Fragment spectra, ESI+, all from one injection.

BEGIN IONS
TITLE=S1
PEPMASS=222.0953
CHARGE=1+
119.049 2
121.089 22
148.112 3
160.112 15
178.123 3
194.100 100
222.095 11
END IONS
Fragments: 194.100 C11H16NS+, 160.112 C11H14N+. Likely formula C12H15NOS ([M+H]+, ion C12H16NOS+). Retention time: 4.8 min.
Candidates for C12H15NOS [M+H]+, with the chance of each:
- 3-(2,6-dimethylanilino)thiolan-2-one, Cc1cccc(C)c1NC1CCSC1=O, p=14%
- O=Cc1nc2c(s1)CC1(CCCC1)CC2, p=4%
- something else, p=82%

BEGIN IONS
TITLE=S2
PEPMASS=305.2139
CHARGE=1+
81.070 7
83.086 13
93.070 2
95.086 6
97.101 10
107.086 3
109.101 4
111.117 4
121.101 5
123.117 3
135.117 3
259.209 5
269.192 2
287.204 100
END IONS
Likely formula C16H32O3S ([M+H]+, ion C16H33O3S+). Retention time: 4.7 min.

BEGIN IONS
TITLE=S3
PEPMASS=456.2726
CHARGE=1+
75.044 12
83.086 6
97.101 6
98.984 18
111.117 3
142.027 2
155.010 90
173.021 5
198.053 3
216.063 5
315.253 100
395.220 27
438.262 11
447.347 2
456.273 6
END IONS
Likely formula C20H42NO8P ([M+H]+, ion C20H43NO8P+). Likely class: Glycerophospholipids. Retention time: 4.7 min.

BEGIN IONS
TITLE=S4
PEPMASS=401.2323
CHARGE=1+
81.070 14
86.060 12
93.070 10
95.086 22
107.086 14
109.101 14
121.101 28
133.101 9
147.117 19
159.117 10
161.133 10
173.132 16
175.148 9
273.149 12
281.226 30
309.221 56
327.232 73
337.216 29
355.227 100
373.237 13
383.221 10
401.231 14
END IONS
Peaks explained: 355.227 C23H31O3+, 327.232 C22H31O2+, 309.221 C22H29O+, 281.226 C21H29+. Composition C24H33O5+; not identified further. Retention time: 4.7 min.

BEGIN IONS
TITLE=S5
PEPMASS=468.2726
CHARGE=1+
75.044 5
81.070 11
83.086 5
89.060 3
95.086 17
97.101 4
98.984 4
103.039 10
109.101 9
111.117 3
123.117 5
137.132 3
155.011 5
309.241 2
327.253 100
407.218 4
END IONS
Assigned ions: 327.253 C19H35O4+, 109.101 C8H13+, 103.039 C4H7O3+, 95.086 C7H11+, 83.086 C6H11+, 81.070 C6H9+. Composition C21H43NO8P+; not identified further. Likely class: Glycerophospholipids. Retention time: 4.7 min.

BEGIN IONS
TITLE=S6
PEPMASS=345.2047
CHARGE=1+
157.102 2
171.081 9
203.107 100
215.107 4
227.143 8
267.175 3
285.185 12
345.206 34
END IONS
Peaks explained: 285.185 C19H25O2+, 227.143 C16H19O+, 203.107 C13H15O2+, 171.081 C12H11O+. Likely formula C21H28O4 ([M+H]+, ion C21H29O4+). Likely class: Prenol lipids. Retention time: 4.7 min.
Candidates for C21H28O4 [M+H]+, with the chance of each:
- Methyl 15-hydroxy-7-oxodehydroabietate, COC(=O)C1(C)CCCC2(C)c3ccc(C(C)(C)O)cc3C(=O)CC12, p=38%
- COC(=O)C1(C)CCCC2(C)c3cc(OC)c(C(C)=O)cc3CCC12, p=27%
- COC(=O)C1(C)CCCC2(C)c3cc(O)c(C(C)C)cc3C(=O)CC12, p=5%
- something else, p=30%

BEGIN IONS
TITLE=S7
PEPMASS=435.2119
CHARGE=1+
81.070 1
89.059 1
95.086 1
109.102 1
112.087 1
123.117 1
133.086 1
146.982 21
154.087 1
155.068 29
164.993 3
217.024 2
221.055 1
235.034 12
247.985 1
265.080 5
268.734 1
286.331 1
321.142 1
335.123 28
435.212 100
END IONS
Peaks explained: 335.123 C12H25NaO7P+, 235.034 C6H13NaO6P+, 217.024 C6H11NaO5P+, 164.993 C2H7NaO5P+, 155.068 C6H12NaO3+, 146.982 C2H5NaO4P+. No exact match. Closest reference: a known compound, CCCCOCCOP(=O)(OCCOCCCC)OCCOCCC(C)O ([M+Na]+ 437.2275), shifted by -2.0157 (-H2). That gives C18H37O8P ([M+Na]+). Probably two fewer hydrogens (one more ring or double bond); the site is not known. The formula is firmer than the structure. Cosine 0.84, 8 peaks. Retention time: 4.7 min.

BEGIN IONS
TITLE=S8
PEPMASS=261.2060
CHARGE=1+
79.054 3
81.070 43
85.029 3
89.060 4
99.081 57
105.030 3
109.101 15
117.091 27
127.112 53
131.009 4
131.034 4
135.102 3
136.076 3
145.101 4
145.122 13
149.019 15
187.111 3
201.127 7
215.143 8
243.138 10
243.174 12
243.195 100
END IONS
Likely formula C14H28O4 ([M+H]+, ion C14H29O4+). Likely class: Fatty Acyls. Retention time: 4.7 min.

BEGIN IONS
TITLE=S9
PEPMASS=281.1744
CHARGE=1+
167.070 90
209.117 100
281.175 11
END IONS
Composition C16H25O4+; not identified further. Retention time: 4.8 min.

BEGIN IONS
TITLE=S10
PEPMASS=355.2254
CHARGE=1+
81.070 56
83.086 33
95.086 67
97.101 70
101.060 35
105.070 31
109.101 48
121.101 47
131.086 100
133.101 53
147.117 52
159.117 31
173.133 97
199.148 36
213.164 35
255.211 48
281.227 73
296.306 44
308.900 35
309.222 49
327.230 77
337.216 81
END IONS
Assigned ions: 173.133 C13H17+, 131.086 C10H11+. Composition C23H31O3+; not identified further. Retention time: 4.8 min.
Candidates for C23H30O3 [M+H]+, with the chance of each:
- CC(C)c1ccc2c(c1)CCC1C2(C)CCCC1(C)C1CC(=O)OC1=O (in silico), p=10%
- something else, p=90%

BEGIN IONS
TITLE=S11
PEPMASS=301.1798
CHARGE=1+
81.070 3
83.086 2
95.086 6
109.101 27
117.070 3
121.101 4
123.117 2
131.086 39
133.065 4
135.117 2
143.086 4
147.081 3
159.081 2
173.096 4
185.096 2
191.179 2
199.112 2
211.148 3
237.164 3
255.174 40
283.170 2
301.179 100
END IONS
Fragments: 255.174 C18H23O+, 131.086 C10H11+, 109.101 C8H13+. Likely formula C19H24O3 ([M+H]+, ion C19H25O3+). Likely class: Prenol lipids. Retention time: 4.8 min.
Candidates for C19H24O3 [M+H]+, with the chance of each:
- Angustanoic acid G, CC(=O)c1ccc2c(c1)CCC1C(C)(C(=O)O)CCCC21C, p=49%
- something else, p=51%

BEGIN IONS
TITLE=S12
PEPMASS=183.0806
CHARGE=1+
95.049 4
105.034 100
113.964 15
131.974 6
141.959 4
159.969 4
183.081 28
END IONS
C13H10O, seen as [M+H]+; assigned to Benzophenone, O=C(c1ccccc1)c1ccccc1. Likely class: Benzene and substituted derivatives. Retention time: 4.8 min.
Candidates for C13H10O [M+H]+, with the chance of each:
- Benzophenone, O=C(c1ccccc1)c1ccccc1, p=94%
- something else, p=6%

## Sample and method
Species: Amycolatopsis
Instrument: Q-Exactive
Preparation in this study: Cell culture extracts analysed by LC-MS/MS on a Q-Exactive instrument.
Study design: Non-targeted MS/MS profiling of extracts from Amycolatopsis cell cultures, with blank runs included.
Run details: material: cell culture extract; method: Q-Exactive LC-MS/MS
Study: Amycolatopsis Extracts
